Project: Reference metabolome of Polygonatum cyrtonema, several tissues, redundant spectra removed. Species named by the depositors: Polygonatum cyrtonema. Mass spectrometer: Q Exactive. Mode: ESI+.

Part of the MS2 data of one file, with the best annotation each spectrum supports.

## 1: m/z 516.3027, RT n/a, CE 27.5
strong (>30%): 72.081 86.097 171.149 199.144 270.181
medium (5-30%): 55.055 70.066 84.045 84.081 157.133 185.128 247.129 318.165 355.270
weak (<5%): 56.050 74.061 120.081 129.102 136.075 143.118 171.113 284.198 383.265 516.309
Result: Likely formula C23H41N5O8 ([M+H]+, ion C23H42N5O8+).

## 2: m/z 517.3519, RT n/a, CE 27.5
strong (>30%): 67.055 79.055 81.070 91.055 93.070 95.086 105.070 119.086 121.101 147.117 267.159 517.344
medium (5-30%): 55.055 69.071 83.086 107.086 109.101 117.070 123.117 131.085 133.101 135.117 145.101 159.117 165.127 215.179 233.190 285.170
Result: Main product ions: 81.070 C6H9+, 79.055 C6H7+. The ion is C31H49O6+.

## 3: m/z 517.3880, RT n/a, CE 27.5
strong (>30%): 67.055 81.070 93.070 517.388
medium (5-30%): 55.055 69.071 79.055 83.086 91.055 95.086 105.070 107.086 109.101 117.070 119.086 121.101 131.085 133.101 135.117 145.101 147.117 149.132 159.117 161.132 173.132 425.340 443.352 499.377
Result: The ion is C32H53O5+.

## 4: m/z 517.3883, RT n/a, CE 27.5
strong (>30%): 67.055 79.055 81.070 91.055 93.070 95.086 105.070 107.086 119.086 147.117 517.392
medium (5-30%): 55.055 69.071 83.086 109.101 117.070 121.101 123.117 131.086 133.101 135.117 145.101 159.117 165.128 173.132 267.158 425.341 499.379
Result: The ion is C32H53O5+.

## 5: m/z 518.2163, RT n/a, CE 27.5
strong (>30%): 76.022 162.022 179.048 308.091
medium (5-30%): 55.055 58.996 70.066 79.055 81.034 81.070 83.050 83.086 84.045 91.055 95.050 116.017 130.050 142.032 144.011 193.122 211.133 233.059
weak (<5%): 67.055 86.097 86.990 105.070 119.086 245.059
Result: Likely formula C22H35N3O9S ([M+H]+, ion C22H36N3O9S+). Likely class: Carboxylic acids and derivatives.

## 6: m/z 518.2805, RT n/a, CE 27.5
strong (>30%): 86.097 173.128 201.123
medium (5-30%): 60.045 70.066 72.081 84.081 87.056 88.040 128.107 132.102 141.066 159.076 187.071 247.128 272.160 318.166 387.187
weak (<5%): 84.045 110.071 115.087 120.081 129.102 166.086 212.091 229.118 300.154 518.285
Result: Likely formula C22H39N5O9 ([M+H]+, ion C22H40N5O9+). Likely class: Carboxylic acids and derivatives.

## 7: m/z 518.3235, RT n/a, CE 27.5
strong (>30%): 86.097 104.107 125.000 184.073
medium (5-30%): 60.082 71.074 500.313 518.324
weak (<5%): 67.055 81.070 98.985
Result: Main product ions: 500.313 C26H47NO6P+, 184.073 C5H15NO4P+, 125.000 C2H6O4P+, 104.107 C5H14NO+, 86.097 C5H12N+, 60.082 C3H10N+. Lipid: LPC 18:3 (C26H48NO7P, [M+H]+). Double-bond position and branching are not determined.

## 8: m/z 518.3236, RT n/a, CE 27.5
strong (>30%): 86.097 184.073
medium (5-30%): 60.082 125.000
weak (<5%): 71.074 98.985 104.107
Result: Fragments are those of a lysophosphatidylcholine. Mass fits LPC 18:3, C26H48NO7P, as [M+H]+.

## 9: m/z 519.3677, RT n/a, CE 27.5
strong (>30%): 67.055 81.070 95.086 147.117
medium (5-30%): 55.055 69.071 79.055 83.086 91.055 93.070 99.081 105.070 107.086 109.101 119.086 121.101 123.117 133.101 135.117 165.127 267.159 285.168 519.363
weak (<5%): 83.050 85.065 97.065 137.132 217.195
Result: The ion is C31H51O6+.

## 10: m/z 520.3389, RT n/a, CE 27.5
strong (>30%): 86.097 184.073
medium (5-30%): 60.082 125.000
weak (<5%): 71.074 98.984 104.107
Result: Assigned ions: 184.073 C5H15NO4P+, 125.000 C2H6O4P+, 86.097 C5H12N+, 60.082 C3H10N+. [M+H]+ of LPC 18:2, C26H50NO7P (rule-based lipid annotation). Double-bond position and branching are not determined.

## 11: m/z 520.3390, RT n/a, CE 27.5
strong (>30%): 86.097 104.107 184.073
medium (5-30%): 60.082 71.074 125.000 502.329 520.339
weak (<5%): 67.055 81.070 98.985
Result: Lipid: LPC 18:2 (C26H50NO7P, [M+H]+). Double-bond position and branching are not determined.

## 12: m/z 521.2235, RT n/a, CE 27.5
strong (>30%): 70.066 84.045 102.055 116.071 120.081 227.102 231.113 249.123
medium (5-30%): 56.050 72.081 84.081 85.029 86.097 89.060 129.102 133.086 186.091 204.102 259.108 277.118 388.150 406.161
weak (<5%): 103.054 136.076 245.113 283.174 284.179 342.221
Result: Likely formula C24H32N4O9 ([M+H]+, ion C24H33N4O9+).
Candidates for C24H32N4O9 [M+H]+, with the chance of each: NC(CCC(=O)O)C(=O)NC(Cc1ccccc1)C(=O)NC(CCC(=O)O)C(=O)N1CCCC1C(=O)O (in silico): 0.18 | something else: 0.82

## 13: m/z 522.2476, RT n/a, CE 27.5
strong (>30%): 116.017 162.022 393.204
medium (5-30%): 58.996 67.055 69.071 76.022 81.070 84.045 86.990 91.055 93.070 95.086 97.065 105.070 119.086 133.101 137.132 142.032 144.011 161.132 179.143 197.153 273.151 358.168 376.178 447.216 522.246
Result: Likely formula C22H39N3O9S ([M+H]+, ion C22H40N3O9S+). Likely class: Carboxylic acids and derivatives.
Candidates for C22H39N3O9S [M+H]+, with the chance of each: NC(CCC(=O)NC(CSC(CCCCCCCCCO)CC(=O)O)C(=O)NCC(=O)O)C(=O)O (in silico): 0.17 | something else: 0.83

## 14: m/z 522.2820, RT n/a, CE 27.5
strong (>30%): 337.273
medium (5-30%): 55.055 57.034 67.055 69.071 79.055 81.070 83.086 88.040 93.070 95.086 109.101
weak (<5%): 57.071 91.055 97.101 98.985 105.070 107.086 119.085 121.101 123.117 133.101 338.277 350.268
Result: Main product ions: 337.273 C21H37O3+, 95.086 C7H11+, 81.070 C6H9+, 67.055 C5H7+. The ion is C24H45NO9P+. Likely class: Glycerophospholipids.

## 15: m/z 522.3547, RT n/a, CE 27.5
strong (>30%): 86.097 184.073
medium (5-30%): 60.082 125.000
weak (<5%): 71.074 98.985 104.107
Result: LPC 18:1, C26H52NO7P, [M+H]+; lysophosphatidylcholine by its class-specific fragments.

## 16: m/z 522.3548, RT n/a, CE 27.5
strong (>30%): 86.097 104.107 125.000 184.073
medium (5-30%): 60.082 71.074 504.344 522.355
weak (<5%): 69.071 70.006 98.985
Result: Main product ions: 184.073 C5H15NO4P+, 104.107 C5H14NO+. Level 3: LPC 18:1 | C26H52NO7P | [M+H]+. The chain is known only by its carbons and double bonds.

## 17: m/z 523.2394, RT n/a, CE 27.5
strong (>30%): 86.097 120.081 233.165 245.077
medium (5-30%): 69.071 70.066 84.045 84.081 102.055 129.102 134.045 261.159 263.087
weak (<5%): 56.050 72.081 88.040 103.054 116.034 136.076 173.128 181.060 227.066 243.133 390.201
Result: The ion is C24H35N4O9+.

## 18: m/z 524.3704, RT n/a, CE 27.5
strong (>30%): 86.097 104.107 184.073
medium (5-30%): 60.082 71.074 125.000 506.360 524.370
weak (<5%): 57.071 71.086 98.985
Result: Fragments are those of a lysophosphatidylcholine. Mass fits LPC 18:0, C26H54NO7P, as [M+H]+. The spectrum gives chain length, not branching or attachment site.

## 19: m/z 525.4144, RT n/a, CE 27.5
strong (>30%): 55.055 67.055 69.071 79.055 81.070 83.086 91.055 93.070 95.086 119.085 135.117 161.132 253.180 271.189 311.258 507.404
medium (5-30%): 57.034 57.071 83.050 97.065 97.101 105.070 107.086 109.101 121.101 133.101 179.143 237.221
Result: Fragment formulas: 311.258 C19H35O3+, 95.086 C7H11+, 81.070 C6H9+, 69.071 C5H9+, 67.055 C5H7+, 55.055 C4H7+. Formula C31H56O6 ([M+H]+), rings plus double bonds: 4. No structure assigned.

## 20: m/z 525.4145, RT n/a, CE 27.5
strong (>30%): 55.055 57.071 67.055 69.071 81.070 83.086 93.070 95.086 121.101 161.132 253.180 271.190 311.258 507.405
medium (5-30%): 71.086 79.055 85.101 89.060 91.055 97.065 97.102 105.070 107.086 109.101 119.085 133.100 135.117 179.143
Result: Assigned ions: 311.258 C19H35O3+, 95.086 C7H11+, 81.070 C6H9+. Level 4: C31H56O6 | [M+H]+.

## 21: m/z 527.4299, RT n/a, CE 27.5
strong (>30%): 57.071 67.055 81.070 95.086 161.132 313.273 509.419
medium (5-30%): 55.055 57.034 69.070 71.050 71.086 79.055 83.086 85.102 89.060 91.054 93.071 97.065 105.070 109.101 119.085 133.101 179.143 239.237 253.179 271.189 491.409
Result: Likely formula C31H58O6 ([M+H]+, ion C31H59O6+). Likely class: Glycerolipids.

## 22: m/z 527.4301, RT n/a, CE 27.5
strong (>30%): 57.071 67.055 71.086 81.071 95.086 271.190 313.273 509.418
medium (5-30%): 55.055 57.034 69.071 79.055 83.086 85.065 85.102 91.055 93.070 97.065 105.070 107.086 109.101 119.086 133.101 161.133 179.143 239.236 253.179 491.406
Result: Likely formula C31H58O6 ([M+H]+, ion C31H59O6+).
